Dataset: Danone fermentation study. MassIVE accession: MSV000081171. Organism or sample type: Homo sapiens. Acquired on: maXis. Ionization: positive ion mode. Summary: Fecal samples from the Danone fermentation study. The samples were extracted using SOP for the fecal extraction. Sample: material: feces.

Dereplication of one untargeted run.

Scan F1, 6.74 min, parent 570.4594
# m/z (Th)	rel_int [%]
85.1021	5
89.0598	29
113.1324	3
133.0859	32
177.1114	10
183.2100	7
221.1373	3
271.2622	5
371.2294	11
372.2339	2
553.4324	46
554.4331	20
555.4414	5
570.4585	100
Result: Ion C29H64NO9+, likely [M+NH4]+ of C29H60O9; structure open. Likely class: Organooxygen compounds. Confidence 0.96.
Possible structures for C29H60O9 [M+NH4]+ (probability): CCCCCCCCCCCCCOCCOCCOCCOCCOCCOCCOCCOCCO (33%); CC(C)CCCCCCCCCCOCCOCCOCCOCCOCCOCCOCCOCCO (7%); none of these (60%)
Peak formulas, by exact mass: 570.4585 = C29H64NO9+ (precursor); 553.4324 = C29H61O9+ loss of NH3; 271.2622 = C17H35O2+; 221.1373 = C10H21O5+; 183.2100 = C13H27+; 177.1114 = C8H17O4+; 133.0859 = C6H13O3+; 113.1324 = C8H17+; 89.0598 = C4H9O2+; 85.1021 = C6H13+

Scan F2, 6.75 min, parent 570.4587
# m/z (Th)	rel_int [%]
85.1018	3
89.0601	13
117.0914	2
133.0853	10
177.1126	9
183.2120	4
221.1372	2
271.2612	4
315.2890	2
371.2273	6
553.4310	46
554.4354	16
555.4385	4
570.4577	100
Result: Ion C29H64NO9+, likely [M+NH4]+ of C29H60O9; structure open. Likely class: Organooxygen compounds. Confidence 0.96.
Possible structures for C29H60O9 [M+NH4]+ (probability): CCCCCCCCCCCCCOCCOCCOCCOCCOCCOCCOCCOCCO (33%); CC(C)CCCCCCCCCCOCCOCCOCCOCCOCCOCCOCCOCCO (7%); none of these (60%)
Peak formulas, by exact mass: 570.4577 = C29H64NO9+ (precursor); 553.4310 = C29H61O9+ loss of NH3; 371.2273 = C16H35O9+ loss of C13H29N; 271.2612 = C17H35O2+; 177.1126 = C8H17O4+; 133.0853 = C6H13O3+; 117.0914 = C6H13O2+; 89.0601 = C4H9O2+; 85.1018 = C6H13+

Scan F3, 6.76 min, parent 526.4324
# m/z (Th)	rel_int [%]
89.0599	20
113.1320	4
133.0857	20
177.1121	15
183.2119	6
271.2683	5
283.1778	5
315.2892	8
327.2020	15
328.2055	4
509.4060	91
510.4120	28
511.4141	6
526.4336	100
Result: Ion C27H60NO8+, likely [M+NH4]+ of C27H56O8; structure open. Likely class: Organooxygen compounds. Confidence 0.92.
Possible structures for C27H56O8 [M+NH4]+ (probability): CCCCCCCCCCCCCOCCOCCOCCOCCOCCOCCOCCO (23%); CC(C)CCCCCCCCCCOCCOCCOCCOCCOCCOCCOCCO (16%); none of these (61%)
Peak formulas, by exact mass: 526.4336 = C27H60NO8+ (precursor); 509.4060 = C27H57O8+ loss of NH3; 327.2020 = C14H31O8+ loss of C13H29N; 113.1320 = C8H17+

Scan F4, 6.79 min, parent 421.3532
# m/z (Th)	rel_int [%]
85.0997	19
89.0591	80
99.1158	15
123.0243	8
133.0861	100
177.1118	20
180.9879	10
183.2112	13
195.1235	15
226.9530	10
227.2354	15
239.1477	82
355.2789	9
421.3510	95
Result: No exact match. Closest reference: Laureth-5, CCCCCCCCCCCCOCCOCCOCCOCCOCCO ([M+H]+ 407.3367), shifted by +14.0157 (+CH2). Formula C23H48O6, [M+H]+. The link is tentative.
Peak formulas, by exact mass: 421.3510 = C23H49O6+ (precursor); 239.1477 = C10H23O6+ loss of C13H26; 195.1235 = C8H19O5+; 183.2112 = C13H27+; 99.1158 = C7H15+

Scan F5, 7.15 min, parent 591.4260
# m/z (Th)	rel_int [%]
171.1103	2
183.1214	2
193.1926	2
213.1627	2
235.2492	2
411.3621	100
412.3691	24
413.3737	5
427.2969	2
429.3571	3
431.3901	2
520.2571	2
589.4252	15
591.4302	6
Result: Ion C35H59O7+, likely [M+H]+ of C35H58O7; structure open. Confidence 0.91.
Possible structures for C35H58O7 [M+H]+ (probability): CCC(CCC(C)C1CCC2C3C(=O)C=C4CC(OC5OC(CO)C(O)C(O)C5O)CCC4(C)C3CCC12C)C(C)C (47%); none of these (53%)
Peak formulas, by exact mass: 591.4302 = C35H59O7+ (precursor); 412.3691 = C29H48O+•; 411.3621 = C29H47O+ loss of C6H12O6

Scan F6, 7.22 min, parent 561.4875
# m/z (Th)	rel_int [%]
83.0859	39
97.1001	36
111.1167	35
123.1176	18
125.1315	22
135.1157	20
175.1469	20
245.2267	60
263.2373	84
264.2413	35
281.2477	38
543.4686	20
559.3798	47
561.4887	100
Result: The ion is C36H65O4+. Confidence 1.00.
Peak formulas, by exact mass: 561.4887 = C36H65O4+ (precursor); 281.2477 = C18H33O2+; 263.2373 = C18H31O+; 245.2267 = C18H29+; 175.1469 = C13H19+; 135.1157 = C10H15+; 125.1315 = C9H17+; 123.1176 = C9H15+; 111.1167 = C8H15+; 97.1001 = C7H13+; 83.0859 = C6H11+

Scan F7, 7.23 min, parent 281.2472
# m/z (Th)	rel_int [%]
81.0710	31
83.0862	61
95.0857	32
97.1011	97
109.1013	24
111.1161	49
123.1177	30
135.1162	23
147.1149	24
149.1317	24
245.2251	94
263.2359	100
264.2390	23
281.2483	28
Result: The ion is C18H33O2+. Likely class: Fatty Acyls. Confidence 1.00.
Peak formulas, by exact mass: 281.2483 = C18H33O2+ (precursor); 263.2359 = C18H31O+ loss of H2O; 245.2251 = C18H29+ loss of 2 H2O; 149.1317 = C11H17+ loss of C7H16O2; 135.1162 = C10H15+ loss of C8H18O2; 111.1161 = C8H15+ loss of C10H18O2; 109.1013 = C8H13+ loss of C10H20O2; 97.1011 = C7H13+ loss of C11H20O2; 95.0857 = C7H11+ loss of C11H22O2; 83.0862 = C6H11+ loss of C12H22O2

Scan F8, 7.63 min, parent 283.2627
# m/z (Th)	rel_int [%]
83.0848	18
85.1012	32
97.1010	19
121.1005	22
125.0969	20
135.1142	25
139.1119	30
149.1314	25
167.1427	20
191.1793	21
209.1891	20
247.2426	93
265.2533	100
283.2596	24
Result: Ion C18H35O2+, likely [M+H]+ of C18H34O2; structure open. Confidence 0.99.
Peak formulas, by exact mass: 283.2596 = C18H35O2+ (precursor); 265.2533 = C18H33O+ loss of H2O; 247.2426 = C18H31+ loss of 2 H2O; 209.1891 = C14H25O+ loss of C4H10O; 167.1427 = C11H19O+ loss of C7H16O; 149.1314 = C11H17+ loss of C7H18O2; 139.1119 = C9H15O+ loss of C9H20O; 121.1005 = C9H13+ loss of C9H22O2; 97.1010 = C7H13+ loss of C11H22O2; 85.1012 = C6H13+ loss of C12H22O2; 83.0848 = C6H11+

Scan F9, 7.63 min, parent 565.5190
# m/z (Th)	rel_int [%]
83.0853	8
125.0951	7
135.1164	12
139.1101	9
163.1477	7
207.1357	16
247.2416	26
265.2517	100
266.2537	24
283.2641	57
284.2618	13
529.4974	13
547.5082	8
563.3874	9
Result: The ion is C36H69O4+. Likely class: Fatty Acyls. Confidence 1.00.
Peak formulas, by exact mass: 547.5082 = C36H67O3+ loss of H2O; 529.4974 = C36H65O2+ loss of 2 H2O; 283.2641 = C18H35O2+; 265.2517 = C18H33O+; 247.2416 = C18H31+; 163.1477 = C12H19+; 135.1164 = C10H15+; 125.0951 = C8H13O+; 83.0853 = C6H11+

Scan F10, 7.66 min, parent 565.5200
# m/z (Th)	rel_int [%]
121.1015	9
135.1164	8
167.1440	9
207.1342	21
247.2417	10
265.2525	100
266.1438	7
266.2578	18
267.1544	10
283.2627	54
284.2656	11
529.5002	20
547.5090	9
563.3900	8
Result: The ion is C36H69O4+. Likely class: Fatty Acyls. Confidence 1.00.
Peak formulas, by exact mass: 547.5090 = C36H67O3+ loss of H2O; 529.5002 = C36H65O2+ loss of 2 H2O; 283.2627 = C18H35O2+; 265.2525 = C18H33O+; 247.2417 = C18H31+; 135.1164 = C10H15+; 121.1015 = C9H13+
